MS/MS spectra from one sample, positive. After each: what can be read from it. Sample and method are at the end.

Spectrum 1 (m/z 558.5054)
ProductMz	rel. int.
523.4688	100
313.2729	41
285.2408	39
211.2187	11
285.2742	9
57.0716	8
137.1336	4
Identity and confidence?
Fragment formulas: 523.4688 C33H63O4+, 313.2729 C19H37O3+, 285.2408 C17H33O3+. Fragments are those of a diacylglycerol. Mass fits DG 14:0_16:0, C33H64O5, as [M+NH4]+. Branching and the place of the chain on the backbone are not determined. tR 445 s.

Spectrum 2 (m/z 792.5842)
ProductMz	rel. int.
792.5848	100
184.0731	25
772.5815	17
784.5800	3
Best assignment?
Lipid: PC O-38:6 (C46H82NO7P, [M+H]+). Only the total of carbons and double bonds is known. tR 402 s.

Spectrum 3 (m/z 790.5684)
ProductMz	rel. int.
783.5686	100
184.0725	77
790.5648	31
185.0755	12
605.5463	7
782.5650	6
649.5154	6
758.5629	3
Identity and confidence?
[M+H]+ of PC O-38:7, C46H80NO7P (rule-based lipid annotation). tR 383 s.

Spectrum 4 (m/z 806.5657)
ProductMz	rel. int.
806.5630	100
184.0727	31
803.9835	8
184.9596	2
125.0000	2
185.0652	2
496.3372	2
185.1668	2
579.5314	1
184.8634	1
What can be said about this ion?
Fragment formulas: 579.5314 C37H71O4+, 496.3372 C24H51NO7P+, 184.0727 C5H15NO4P+, 125.0000 C2H6O4P+. Lipid: PC 38:6 (C46H80NO8P, [M+H]+). tR 376 s.

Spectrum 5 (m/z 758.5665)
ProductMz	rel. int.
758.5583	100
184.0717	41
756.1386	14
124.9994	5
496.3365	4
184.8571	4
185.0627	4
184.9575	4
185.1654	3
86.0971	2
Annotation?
Fragments are those of a phosphatidylcholine. Mass fits PC 34:2, C42H80NO8P, as [M+H]+. tR 382 s.

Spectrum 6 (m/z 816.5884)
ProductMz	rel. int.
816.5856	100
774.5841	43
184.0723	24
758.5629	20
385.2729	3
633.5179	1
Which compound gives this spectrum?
ether phosphatidylcholine; PC O-40:8; C48H82NO7P; [M+H]+. Sum composition; the individual chains are not resolved. tR 406 s.

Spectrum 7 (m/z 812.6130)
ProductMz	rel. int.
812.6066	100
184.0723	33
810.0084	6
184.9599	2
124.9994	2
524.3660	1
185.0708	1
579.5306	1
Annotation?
PC 38:3, C46H86NO8P, [M+H]+; phosphatidylcholine by its class-specific fragments. tR 441 s.

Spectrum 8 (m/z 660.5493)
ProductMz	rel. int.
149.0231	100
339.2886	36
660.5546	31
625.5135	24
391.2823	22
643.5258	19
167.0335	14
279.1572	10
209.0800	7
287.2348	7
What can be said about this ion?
Fragment formulas: 391.2823 C24H39O4+, 339.2886 C21H39O3+, 149.0231 C8H5O3+. Lipid: DG 18:1_20:4 (C41H70O5, [M+NH4]+). Double-bond positions are not determined. tR 461 s.

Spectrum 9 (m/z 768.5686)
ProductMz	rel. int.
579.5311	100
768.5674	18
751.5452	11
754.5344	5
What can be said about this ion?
PG 34:0, C40H79O10P, [M+NH4]+; phosphatidylglycerol (or its isomer BMP) by its class-specific fragments. tR 375 s.

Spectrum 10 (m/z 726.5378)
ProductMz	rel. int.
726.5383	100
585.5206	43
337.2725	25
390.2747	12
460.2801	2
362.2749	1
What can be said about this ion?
Lipid PE O-36:4 (C41H76NO7P, [M+H]+); chains and positions are not fixed. Estimated probability 0.98. tR 412 s.

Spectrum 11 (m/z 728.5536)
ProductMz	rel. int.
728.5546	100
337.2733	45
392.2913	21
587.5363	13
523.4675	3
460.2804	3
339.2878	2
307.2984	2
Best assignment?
Composition C41H79NO7P+; not identified further. Likely class: Glycerophospholipids. Estimated probability 0.99. tR 445 s.

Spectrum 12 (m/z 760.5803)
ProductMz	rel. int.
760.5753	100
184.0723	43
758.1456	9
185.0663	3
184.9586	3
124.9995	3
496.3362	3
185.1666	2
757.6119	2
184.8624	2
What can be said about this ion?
Peaks explained: 496.3362 C24H51NO7P+, 184.0723 C5H15NO4P+, 124.9995 C2H6O4P+. Lipid: PC 34:1 (C42H82NO8P, [M+H]+). tR 411 s.

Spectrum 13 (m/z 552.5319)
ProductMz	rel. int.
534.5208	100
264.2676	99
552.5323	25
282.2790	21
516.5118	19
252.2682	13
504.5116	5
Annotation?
Cer 18:1;O2/17:0, C35H69NO3, [M+H]+; ceramide by its class-specific fragments. tR 431 s.

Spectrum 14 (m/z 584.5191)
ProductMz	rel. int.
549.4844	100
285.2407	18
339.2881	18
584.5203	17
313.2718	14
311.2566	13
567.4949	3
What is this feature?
Ion C35H70NO5+, likely [M+NH4]+ of C35H66O5; structure open. Likely class: Glycerolipids. Estimated probability 1.00. tR 450 s.

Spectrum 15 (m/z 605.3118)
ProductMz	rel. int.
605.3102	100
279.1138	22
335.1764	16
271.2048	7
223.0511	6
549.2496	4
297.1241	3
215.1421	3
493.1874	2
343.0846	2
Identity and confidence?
[M+H]+ of Bis (2,4-di-tert-butylphenyl) pentaerythritol diphosphite (C33H50O6P2); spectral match. CC(C)(C)c1ccc(OP2OCC3(CO2)COP(Oc2ccc(C(C)(C)C)cc2C(C)(C)C)OC3)c(C(C)(C)C)c1 Isomers are not excluded. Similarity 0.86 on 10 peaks. tR 448 s.

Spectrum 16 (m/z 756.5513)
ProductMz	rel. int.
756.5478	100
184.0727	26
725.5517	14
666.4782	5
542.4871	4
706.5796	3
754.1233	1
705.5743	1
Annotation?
PC 34:3, C42H78NO8P, [M+H]+; phosphatidylcholine by its class-specific fragments. Only the total of carbons and double bonds is known. tR 357 s.

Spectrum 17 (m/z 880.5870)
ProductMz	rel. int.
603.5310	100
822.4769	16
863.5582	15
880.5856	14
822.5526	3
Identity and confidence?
phosphatidylinositol; PI 36:2; C45H83O13P; [M+NH4]+. tR 350 s.

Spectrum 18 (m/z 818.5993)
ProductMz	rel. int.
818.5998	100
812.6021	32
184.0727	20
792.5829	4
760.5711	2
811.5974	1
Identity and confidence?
[M+H]+ of PC O-40:7, C48H84NO7P (rule-based lipid annotation). tR 403 s.

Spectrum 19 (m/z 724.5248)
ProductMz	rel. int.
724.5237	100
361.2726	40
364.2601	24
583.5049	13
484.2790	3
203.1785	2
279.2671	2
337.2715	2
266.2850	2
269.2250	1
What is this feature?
Composition C41H75NO7P+; not identified further. Likely class: Glycerophospholipids. Estimated probability 1.00. tR 400 s.

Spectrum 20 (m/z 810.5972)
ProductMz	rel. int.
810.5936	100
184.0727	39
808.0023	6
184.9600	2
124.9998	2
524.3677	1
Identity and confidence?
phosphatidylcholine; PC 38:4; C46H84NO8P; [M+H]+. tR 424 s.

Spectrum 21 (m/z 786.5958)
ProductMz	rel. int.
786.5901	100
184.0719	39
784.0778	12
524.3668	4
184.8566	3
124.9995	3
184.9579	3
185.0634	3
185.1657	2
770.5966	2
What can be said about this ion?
[M+H]+ of PC 36:2, C44H84NO8P (rule-based lipid annotation). tR 422 s.

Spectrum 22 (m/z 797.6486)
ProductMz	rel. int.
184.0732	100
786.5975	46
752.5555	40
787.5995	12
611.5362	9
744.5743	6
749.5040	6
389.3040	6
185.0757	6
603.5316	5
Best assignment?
Composition C46H90N2O6P+; not identified further. Likely class: Sphingolipids. Estimated probability 0.97. tR 429 s.

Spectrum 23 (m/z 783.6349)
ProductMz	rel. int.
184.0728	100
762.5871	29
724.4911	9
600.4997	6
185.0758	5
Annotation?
Fragments are those of a sphingomyelin. Mass fits SM 40:3;O2, C45H87N2O6P, as [M+H]+. tR 416 s.

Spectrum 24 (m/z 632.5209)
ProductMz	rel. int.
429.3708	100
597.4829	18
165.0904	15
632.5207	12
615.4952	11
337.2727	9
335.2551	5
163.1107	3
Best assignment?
Composition C39H70NO5+; not identified further. Estimated probability 1.00. tR 420 s.

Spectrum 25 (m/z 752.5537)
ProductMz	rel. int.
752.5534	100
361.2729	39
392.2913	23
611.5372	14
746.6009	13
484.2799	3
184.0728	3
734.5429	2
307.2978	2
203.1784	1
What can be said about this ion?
Composition C43H79NO7P+; not identified further. Likely class: Glycerophospholipids. Estimated probability 0.99. tR 443 s.

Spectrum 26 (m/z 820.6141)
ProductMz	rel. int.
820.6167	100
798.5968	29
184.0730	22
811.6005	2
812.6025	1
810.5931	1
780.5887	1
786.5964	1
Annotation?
Lipid: PC O-40:6 (C48H86NO7P, [M+H]+). tR 421 s.

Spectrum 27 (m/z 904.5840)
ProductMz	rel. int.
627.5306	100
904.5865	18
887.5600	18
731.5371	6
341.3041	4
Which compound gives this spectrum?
Fragment formulas: 887.5600 C47H84O13P+, 627.5306 C41H71O4+. phosphatidylinositol; PI 38:4; C47H83O13P; [M+NH4]+. tR 348 s.

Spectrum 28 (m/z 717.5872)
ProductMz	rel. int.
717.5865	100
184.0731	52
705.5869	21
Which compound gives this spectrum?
Level 3: SM 35:1;O2 | C40H81N2O6P | [M+H]+. tR 374 s.

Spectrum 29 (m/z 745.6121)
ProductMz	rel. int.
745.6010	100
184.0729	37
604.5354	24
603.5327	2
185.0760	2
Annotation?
Ion C42H86N2O6P+, likely [M+H]+ of C42H85N2O6P; structure open. Likely class: Sphingolipids. Estimated probability 0.94. tR 422 s.

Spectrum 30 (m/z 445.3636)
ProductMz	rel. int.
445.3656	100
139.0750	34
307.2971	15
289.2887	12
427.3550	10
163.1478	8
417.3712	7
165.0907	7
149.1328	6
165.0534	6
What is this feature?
Main product ions: 307.2971 C21H39O+, 139.0750 C8H11O2+. Composition C29H49O3+; not identified further. Estimated probability 0.98. tR 409 s.

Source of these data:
Organism or sample type: Homo sapiens
Study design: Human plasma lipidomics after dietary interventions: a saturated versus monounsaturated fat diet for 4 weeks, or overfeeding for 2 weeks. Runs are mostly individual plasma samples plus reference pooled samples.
Sample: material: plasma
Project: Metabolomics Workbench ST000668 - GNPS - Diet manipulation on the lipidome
Keywords: Metabolomics Workbench, ST000668, MS analysis
